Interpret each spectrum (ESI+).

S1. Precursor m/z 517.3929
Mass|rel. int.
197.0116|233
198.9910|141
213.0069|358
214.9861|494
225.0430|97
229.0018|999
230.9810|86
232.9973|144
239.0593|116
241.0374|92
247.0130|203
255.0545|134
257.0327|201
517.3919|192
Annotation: No confident match or formula. Eluted at 14.1 min.

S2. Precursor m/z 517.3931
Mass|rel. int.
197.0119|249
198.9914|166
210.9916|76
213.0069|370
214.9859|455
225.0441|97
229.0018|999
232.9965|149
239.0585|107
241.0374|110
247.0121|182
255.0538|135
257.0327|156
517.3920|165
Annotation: Unassigned. Eluted at 14.2 min.

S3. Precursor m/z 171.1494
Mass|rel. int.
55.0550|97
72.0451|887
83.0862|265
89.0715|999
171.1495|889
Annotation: Likely formula C9H18N2O ([M+H]+, ion C9H19N2O+). Eluted at 14.2 min.
Assigned peaks: 171.1495 C9H19N2O+ (precursor); 89.0715 C3H9N2O+ (loss of C6H10); 83.0862 C6H11+ (loss of C3H8N2O); 72.0451 C3H6NO+ (loss of C6H13N); 55.0550 C4H7+
Ranked candidates for C9H18N2O [M+H]+: 3-Cyclohexyl-1,1-dimethylurea, CN(C)C(=O)NC1CCCCC1: 0.24; other: 0.76

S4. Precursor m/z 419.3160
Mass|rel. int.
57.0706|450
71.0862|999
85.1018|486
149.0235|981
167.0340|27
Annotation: Level 4: C26H42O4 | [M+H]+. Eluted at 14.4 min.
Assigned peaks: 149.0235 C8H5O3+; 85.1018 C6H13+; 71.0862 C5H11+; 57.0706 C4H9+

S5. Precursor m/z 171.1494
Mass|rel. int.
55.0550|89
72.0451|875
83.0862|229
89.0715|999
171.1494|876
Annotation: Likely formula C9H18N2O ([M+H]+, ion C9H19N2O+). Eluted at 14.4 min.
Assigned peaks: 171.1494 C9H19N2O+ (precursor); 89.0715 C3H9N2O+ (loss of C6H10); 83.0862 C6H11+ (loss of C3H8N2O); 72.0451 C3H6NO+ (loss of C6H13N); 55.0550 C4H7+
Ranked candidates for C9H18N2O [M+H]+: 3-Cyclohexyl-1,1-dimethylurea, CN(C)C(=O)NC1CCCCC1: 0.24; other: 0.76

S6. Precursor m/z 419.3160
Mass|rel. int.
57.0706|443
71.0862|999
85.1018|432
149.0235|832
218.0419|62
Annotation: Best formula C26H42O4 as [M+H]+; not identified further. Eluted at 14.3 min.
Assigned peaks: 149.0235 C8H5O3+; 85.1018 C6H13+; 71.0862 C5H11+; 57.0706 C4H9+

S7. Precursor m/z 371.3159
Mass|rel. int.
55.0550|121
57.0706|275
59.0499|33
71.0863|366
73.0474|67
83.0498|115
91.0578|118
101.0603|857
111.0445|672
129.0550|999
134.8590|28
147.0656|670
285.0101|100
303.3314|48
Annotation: Neutral formula C22H42O4 ([M+H]+); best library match Di(2-ethylhexyl) adipate, SMILES CCCCC(CC)COC(=O)CCCCC(=O)OCC(CC)CCCC. Eluted at 14.2 min.
Assigned peaks: 147.0656 C6H11O4+; 129.0550 C6H9O3+; 111.0445 C6H7O2+; 101.0603 C5H9O2+; 83.0498 C5H7O+; 71.0863 C5H11+; 57.0706 C4H9+; 55.0550 C4H7+

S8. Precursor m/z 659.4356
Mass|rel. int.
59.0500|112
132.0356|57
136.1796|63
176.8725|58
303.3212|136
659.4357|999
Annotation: Not annotated. Eluted at 14.4 min.

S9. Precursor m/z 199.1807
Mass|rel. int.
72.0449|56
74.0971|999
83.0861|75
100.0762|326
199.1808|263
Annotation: Likely formula C11H22N2O ([M+H]+, ion C11H23N2O+). Eluted at 14.1 min.
Assigned peaks: 199.1808 C11H23N2O+ (precursor); 100.0762 C5H10NO+ (loss of C6H13N); 83.0861 C6H11+; 74.0971 C4H12N+; 72.0449 C3H6NO+
Ranked candidates for C11H22N2O [M+H]+: 3-cyclohexyl-1,1-diethylurea, CCN(CC)C(=O)NC1CCCCC1: 0.20; other: 0.80

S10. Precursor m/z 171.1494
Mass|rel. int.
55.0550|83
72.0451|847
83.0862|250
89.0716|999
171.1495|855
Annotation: Likely formula C9H18N2O ([M+H]+, ion C9H19N2O+). Eluted at 14.3 min.
Assigned peaks: 171.1495 C9H19N2O+ (precursor); 89.0716 C3H9N2O+ (loss of C6H10); 83.0862 C6H11+ (loss of C3H8N2O); 72.0451 C3H6NO+ (loss of C6H13N); 55.0550 C4H7+
Ranked candidates for C9H18N2O [M+H]+: 3-Cyclohexyl-1,1-dimethylurea, CN(C)C(=O)NC1CCCCC1: 0.24; other: 0.76

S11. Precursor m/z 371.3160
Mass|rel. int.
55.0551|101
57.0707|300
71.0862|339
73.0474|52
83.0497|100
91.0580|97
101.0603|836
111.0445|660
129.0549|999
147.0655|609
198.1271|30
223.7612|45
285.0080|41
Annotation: Putatively Di(2-ethylhexyl) adipate (C22H42O4, [M+H]+): CCCCC(CC)COC(=O)CCCCC(=O)OCC(CC)CCCC Isomers are not excluded. Eluted at 14.3 min.
Assigned peaks: 147.0655 C6H11O4+; 129.0549 C6H9O3+; 111.0445 C6H7O2+; 101.0603 C5H9O2+; 83.0497 C5H7O+; 71.0862 C5H11+; 57.0707 C4H9+; 55.0551 C4H7+

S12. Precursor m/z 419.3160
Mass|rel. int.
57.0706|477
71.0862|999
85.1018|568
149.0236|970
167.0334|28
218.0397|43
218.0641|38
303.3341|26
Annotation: Level 4: C26H42O4 | [M+H]+. Eluted at 14.2 min.
Assigned peaks: 149.0236 C8H5O3+; 85.1018 C6H13+; 71.0862 C5H11+; 57.0706 C4H9+

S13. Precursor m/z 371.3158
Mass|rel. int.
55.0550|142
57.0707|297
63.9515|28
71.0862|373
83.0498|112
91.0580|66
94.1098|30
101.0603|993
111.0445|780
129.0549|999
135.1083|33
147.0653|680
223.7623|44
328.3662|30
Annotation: [M+H]+, C22H42O4, CCCCC(CC)COC(=O)CCCCC(=O)OCC(CC)CCCC, Di(2-ethylhexyl) adipate [level 2] No standard was run, so an isomer is possible. Eluted at 14.3 min.
Assigned peaks: 147.0653 C6H11O4+; 129.0549 C6H9O3+; 111.0445 C6H7O2+; 101.0603 C5H9O2+; 83.0498 C5H7O+; 71.0862 C5H11+; 57.0707 C4H9+; 55.0550 C4H7+

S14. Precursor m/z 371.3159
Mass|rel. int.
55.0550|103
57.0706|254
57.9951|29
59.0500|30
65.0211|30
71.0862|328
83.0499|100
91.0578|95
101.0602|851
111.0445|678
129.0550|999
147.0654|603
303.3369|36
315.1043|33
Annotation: [M+H]+ of Di(2-ethylhexyl) adipate (C22H42O4); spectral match. O(CC(CC)CCCC)C(=O)CCCCC(=O)OCC(CC)CCCC Regioisomers cannot be ruled out by MS2. Eluted at 14.4 min.
Assigned peaks: 147.0654 C6H11O4+; 129.0550 C6H9O3+; 111.0445 C6H7O2+; 101.0602 C5H9O2+; 83.0499 C5H7O+; 71.0862 C5H11+; 57.0706 C4H9+; 55.0550 C4H7+

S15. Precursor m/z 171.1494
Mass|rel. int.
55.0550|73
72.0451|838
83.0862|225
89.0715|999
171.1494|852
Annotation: Likely formula C9H18N2O ([M+H]+, ion C9H19N2O+). Eluted at 14.1 min.
Assigned peaks: 171.1494 C9H19N2O+ (precursor); 89.0715 C3H9N2O+ (loss of C6H10); 83.0862 C6H11+ (loss of C3H8N2O); 72.0451 C3H6NO+ (loss of C6H13N); 55.0550 C4H7+
Ranked candidates for C9H18N2O [M+H]+: 3-Cyclohexyl-1,1-dimethylurea, CN(C)C(=O)NC1CCCCC1: 0.24; other: 0.76

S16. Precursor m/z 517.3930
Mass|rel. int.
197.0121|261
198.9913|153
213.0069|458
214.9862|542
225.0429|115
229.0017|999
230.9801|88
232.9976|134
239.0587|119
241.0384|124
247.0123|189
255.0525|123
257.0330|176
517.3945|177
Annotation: Not annotated. Eluted at 14.4 min.

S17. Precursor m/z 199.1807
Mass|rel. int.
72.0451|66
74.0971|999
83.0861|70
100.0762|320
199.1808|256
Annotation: Likely formula C11H22N2O ([M+H]+, ion C11H23N2O+). Likely class: Organic carbonic acids and derivatives. Eluted at 14.2 min.
Assigned peaks: 199.1808 C11H23N2O+ (precursor); 100.0762 C5H10NO+ (loss of C6H13N); 83.0861 C6H11+; 74.0971 C4H12N+; 72.0451 C3H6NO+
Ranked candidates for C11H22N2O [M+H]+: 3-cyclohexyl-1,1-diethylurea, CCN(CC)C(=O)NC1CCCCC1: 0.20; other: 0.80

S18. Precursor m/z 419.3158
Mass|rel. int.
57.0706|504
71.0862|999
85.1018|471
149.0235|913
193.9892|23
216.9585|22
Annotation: Best formula C26H42O4 as [M+H]+; not identified further. Eluted at 14.1 min.
Assigned peaks: 149.0235 C8H5O3+; 85.1018 C6H13+; 71.0862 C5H11+; 57.0706 C4H9+

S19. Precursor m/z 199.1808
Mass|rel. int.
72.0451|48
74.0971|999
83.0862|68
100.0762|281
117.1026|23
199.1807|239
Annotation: Likely formula C11H22N2O ([M+H]+, ion C11H23N2O+). Eluted at 14.3 min.
Assigned peaks: 199.1807 C11H23N2O+ (precursor); 100.0762 C5H10NO+ (loss of C6H13N); 83.0862 C6H11+; 74.0971 C4H12N+; 72.0451 C3H6NO+
Ranked candidates for C11H22N2O [M+H]+: 3-cyclohexyl-1,1-diethylurea, CCN(CC)C(=O)NC1CCCCC1: 0.20; other: 0.80

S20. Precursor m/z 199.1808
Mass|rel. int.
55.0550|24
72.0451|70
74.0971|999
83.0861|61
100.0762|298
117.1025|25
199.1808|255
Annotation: Likely formula C11H22N2O ([M+H]+, ion C11H23N2O+). Eluted at 14.4 min.
Assigned peaks: 199.1808 C11H23N2O+ (precursor); 100.0762 C5H10NO+ (loss of C6H13N); 83.0861 C6H11+; 74.0971 C4H12N+; 72.0451 C3H6NO+
Ranked candidates for C11H22N2O [M+H]+: 3-cyclohexyl-1,1-diethylurea, CCN(CC)C(=O)NC1CCCCC1: 0.20; other: 0.80

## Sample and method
MS platform: Q Exactive HF
This injection: run type: standard; dose: 100 ug/mL; material: rivulariapeptolide 1155
Project: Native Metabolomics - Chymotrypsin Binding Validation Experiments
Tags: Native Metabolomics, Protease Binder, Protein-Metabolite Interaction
